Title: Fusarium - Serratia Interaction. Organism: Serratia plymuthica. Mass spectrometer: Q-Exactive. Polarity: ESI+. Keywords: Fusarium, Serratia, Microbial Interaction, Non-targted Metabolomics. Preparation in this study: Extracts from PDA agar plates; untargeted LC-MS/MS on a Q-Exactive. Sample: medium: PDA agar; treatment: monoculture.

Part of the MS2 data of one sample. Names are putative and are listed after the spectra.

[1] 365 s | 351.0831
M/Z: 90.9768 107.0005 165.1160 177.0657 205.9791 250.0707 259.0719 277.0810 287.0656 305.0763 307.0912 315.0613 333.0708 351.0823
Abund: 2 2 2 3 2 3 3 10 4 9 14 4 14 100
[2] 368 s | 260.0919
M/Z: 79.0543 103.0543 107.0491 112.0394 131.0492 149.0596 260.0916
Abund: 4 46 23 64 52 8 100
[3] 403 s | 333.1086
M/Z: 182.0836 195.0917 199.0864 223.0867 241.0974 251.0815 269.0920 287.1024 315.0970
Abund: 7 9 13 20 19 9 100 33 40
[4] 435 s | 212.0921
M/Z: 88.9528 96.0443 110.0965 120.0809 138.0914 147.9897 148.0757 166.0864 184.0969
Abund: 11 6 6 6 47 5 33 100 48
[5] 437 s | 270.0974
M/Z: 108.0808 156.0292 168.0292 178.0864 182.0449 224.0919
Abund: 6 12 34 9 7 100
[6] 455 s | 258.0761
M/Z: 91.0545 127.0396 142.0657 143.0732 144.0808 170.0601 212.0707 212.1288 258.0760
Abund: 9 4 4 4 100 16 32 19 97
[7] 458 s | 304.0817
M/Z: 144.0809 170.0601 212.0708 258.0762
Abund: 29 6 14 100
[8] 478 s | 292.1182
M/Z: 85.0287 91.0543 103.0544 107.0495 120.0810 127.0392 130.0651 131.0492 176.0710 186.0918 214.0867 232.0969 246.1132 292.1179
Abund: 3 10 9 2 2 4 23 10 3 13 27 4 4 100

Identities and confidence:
1 (351.0831): Formula C15H14N2O8 ([M+H]+), rings plus double bonds: 10. No structure assigned.
Annotated peaks: 177.0657 C9H9N2O2+; 250.0707 C12H12NO5+; 259.0719 C13H11N2O4+ loss of C2H4O4; 277.0810 C13H13N2O5+ loss of C2H2O3; 287.0656 C14H11N2O5+ loss of CH2O2 + H2O; 305.0763 C14H13N2O6+ loss of CH2O2; 307.0912 C14H15N2O6+ loss of CO2; 315.0613 C15H11N2O6+ loss of 2 H2O; 333.0708 C15H13N2O7+ loss of H2O; 351.0823 C15H15N2O8+ (precursor)
2 (260.0919): The ion is C14H14NO4+. (p = 0.98).
Annotated peaks: 79.0543 C6H7+; 103.0543 C8H7+; 107.0491 C7H7O+; 112.0394 C5H6NO2+; 131.0492 C9H7O+; 149.0596 C9H9O2+; 260.0916 C14H14NO4+ (precursor)
3 (333.1086): Likely formula C16H16N2O6 ([M+H]+, ion C16H17N2O6+). (p = 0.99).
Annotated peaks: 195.0917 C13H11N2+; 199.0864 C12H11N2O+; 223.0867 C14H11N2O+; 241.0974 C14H13N2O2+ loss of C2H4O4; 251.0815 C15H11N2O2+ loss of CH6O4; 269.0920 C15H13N2O3+ loss of CH2O2 + H2O; 287.1024 C15H15N2O4+ loss of CH2O2; 315.0970 C16H15N2O5+ loss of H2O
Possible structures for C16H16N2O6 [M+H]+ (probability): O=C(O)CCC1(C(=O)O)NC(C(=O)O)Cc2c1[nH]c1ccccc21 (0.23); Nc1ccc(-c2ccc(N)c(OCC(=O)O)c2)cc1OCC(=O)O (0.17); Nc1ccc(-c2ccc(N)c(C(O)C(=O)O)c2)cc1C(O)C(=O)O (0.10); not listed (0.50)
4 (212.0921): The ion is C10H14NO4+. Likely class: Carboxylic acids and derivatives. (p = 1.00).
Annotated peaks: 96.0443 C5H6NO+; 110.0965 C7H12N+; 120.0809 C8H10N+ loss of C2H4O4; 138.0914 C8H12NO+ loss of C2H2O3; 148.0757 C9H10NO+ loss of CH2O2 + H2O; 166.0864 C9H12NO2+ loss of CH2O2; 184.0969 C9H14NO3+ loss of CO
5 (270.0974): Likely formula C12H15NO6 ([M+H]+, ion C12H16NO6+).
Annotated peaks: 108.0808 C7H10N+; 156.0292 C6H6NO4+; 168.0292 C7H6NO4+; 178.0864 C10H12NO2+ loss of C2H4O4; 182.0449 C8H8NO4+ loss of C4H8O2; 224.0919 C11H14NO4+ loss of CH2O2
Possible structures for C12H15NO6 [M+H]+ (probability): CC(C)CC(NC(=O)c1ccc(C(=O)O)o1)C(=O)O (in silico) (0.09); CC(C)CC(C(=O)O)N1C(=O)C=C(C(=O)O)CC1=O (0.07); CC(C)CC(NC(=O)c1cc(=O)c(O)co1)C(=O)O (in silico) (0.07); not listed (0.77)
6 (258.0761): The ion is C14H12NO4+.
Annotated peaks: 91.0545 C7H7+; 127.0396 C6H7O3+; 142.0657 C10H8N+; 144.0808 C10H10N+; 170.0601 C11H8NO+ loss of C3H4O3; 212.0707 C13H10NO2+ loss of CH2O2; 258.0760 C14H12NO4+ (precursor)
7 (304.0817): Likely formula C15H13NO6 ([M+H]+, ion C15H14NO6+).
Annotated peaks: 144.0809 C10H10N+; 170.0601 C11H8NO+; 212.0708 C13H10NO2+ loss of C2H4O4; 258.0762 C14H12NO4+ loss of CH2O2
8 (292.1182): The ion is C15H18NO5+. Likely class: Carboxylic acids and derivatives.
Annotated peaks: 85.0287 C4H5O2+; 91.0543 C7H7+; 103.0544 C8H7+; 107.0495 C7H7O+; 120.0810 C8H10N+; 127.0392 C6H7O3+; 130.0651 C9H8N+; 131.0492 C9H7O+; 176.0710 C10H10NO2+; 186.0918 C12H12NO+; 214.0867 C13H12NO2+ loss of C2H6O3; 232.0969 C13H14NO3+ loss of C2H4O2; 246.1132 C14H16NO3+ loss of CH2O2; 292.1179 C15H18NO5+ (precursor)
